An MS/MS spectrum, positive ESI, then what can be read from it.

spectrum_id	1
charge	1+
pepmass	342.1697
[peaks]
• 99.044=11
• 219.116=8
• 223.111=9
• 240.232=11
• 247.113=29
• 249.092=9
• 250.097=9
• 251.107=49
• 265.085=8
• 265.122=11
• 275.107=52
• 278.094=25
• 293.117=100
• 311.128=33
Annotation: Composition C20H24NO4+; not identified further. Estimated probability 1.00. CE 27.5.
Peaks: 311.128 = C19H19O4+ loss of CH5N; 293.117 = C19H17O3+ loss of CH7NO; 278.094 = C18H14O3+•; 275.107 = C19H15O2+ loss of CH9NO2; 265.122 = C18H17O2+ loss of C2H7NO2; 251.107 = C17H15O2+ loss of C3H9NO2; 249.092 = C17H13O2+ loss of C3H11NO2; 247.113 = C18H15O+ loss of C2H9NO3; 223.111 = C16H15O+; 219.116 = C17H15+; 99.044 = C5H7O2+
